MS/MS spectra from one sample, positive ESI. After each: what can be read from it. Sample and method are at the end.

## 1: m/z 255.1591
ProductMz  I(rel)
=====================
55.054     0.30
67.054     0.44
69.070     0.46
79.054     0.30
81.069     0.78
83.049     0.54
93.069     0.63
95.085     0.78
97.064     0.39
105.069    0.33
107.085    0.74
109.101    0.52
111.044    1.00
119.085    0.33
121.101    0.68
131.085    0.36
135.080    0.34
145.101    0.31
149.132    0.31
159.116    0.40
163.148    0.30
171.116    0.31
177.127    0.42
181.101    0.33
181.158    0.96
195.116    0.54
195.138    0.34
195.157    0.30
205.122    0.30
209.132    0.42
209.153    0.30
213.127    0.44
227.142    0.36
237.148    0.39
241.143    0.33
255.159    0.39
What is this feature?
The ion is C14H23O4+. Estimated probability 0.98. Elutes at 8.7 min.
Peaks:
  55.054 C4H7+
  67.054 C5H7+
  69.070 C5H9+
  79.054 C6H7+
  81.069 C6H9+
  83.049 C5H7O+
  93.069 C7H9+
  95.085 C7H11+
  97.064 C6H9O+
  105.069 C8H9+
  107.085 C8H11+
  109.101 C8H13+
  111.044 C6H7O2+
  119.085 C9H11+
  121.101 C9H13+
  131.085 C10H11+
  135.080 C9H11O+
  145.101 C11H13+
  149.132 C11H17+
  159.116 C12H15+
  163.148 C12H19+
  171.116 C13H15+
  177.127 C12H17O+
  181.158 C12H21O+
  195.138 C12H19O2+
  205.122 C13H17O2+
  209.153 C13H21O2+
  237.148 C14H21O3+
  241.143 C13H21O4+
  255.159 C14H23O4+ precursor

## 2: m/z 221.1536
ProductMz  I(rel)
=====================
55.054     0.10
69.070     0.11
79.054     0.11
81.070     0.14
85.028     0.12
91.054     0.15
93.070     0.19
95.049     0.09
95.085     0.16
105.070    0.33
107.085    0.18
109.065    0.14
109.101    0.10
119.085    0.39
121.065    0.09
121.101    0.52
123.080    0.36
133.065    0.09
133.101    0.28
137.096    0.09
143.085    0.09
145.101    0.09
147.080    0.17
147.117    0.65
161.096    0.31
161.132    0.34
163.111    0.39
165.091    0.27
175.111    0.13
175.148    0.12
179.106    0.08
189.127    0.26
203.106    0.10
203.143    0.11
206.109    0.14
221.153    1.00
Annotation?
The ion is C14H21O2+. Estimated probability 1.00. Elutes at 8.7 min.
Peaks:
  55.054 C4H7+
  69.070 C5H9+
  79.054 C6H7+
  81.070 C6H9+
  85.028 C4H5O2+
  91.054 C7H7+
  93.070 C7H9+
  95.049 C6H7O+
  95.085 C7H11+
  105.070 C8H9+
  107.085 C8H11+
  109.065 C7H9O+
  109.101 C8H13+
  119.085 C9H11+
  121.065 C8H9O+
  121.101 C9H13+
  123.080 C8H11O+
  133.065 C9H9O+
  133.101 C10H13+
  137.096 C9H13O+
  143.085 C11H11+
  145.101 C11H13+
  147.080 C10H11O+
  147.117 C11H15+
  161.096 C11H13O+
  161.132 C12H17+
  163.111 C11H15O+
  165.091 C10H13O2+
  175.111 C12H15O+
  175.148 C13H19+
  179.106 C11H15O2+
  189.127 C13H17O+
  203.143 C14H19O+
  221.153 C14H21O2+ precursor

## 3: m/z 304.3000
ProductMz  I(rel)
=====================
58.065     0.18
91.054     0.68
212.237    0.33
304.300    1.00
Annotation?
[M]+ of C21H38N: Benzododecinium, CCCCCCCCCCCC[N+](C)(C)Cc1ccccc1, or an isomer much like it. Estimated probability 0.97. Elutes at 8.7 min.
Peaks:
  58.065 C3H8N+
  91.054 C7H7+
  212.237 C14H30N+
  304.300 C21H38N+ precursor
Candidates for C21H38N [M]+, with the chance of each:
  0.97 Benzododecinium, CCCCCCCCCCCC[N+](C)(C)Cc1ccccc1
  0.03 other

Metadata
MS platform: Orbitrap Fusion Lumos
Sample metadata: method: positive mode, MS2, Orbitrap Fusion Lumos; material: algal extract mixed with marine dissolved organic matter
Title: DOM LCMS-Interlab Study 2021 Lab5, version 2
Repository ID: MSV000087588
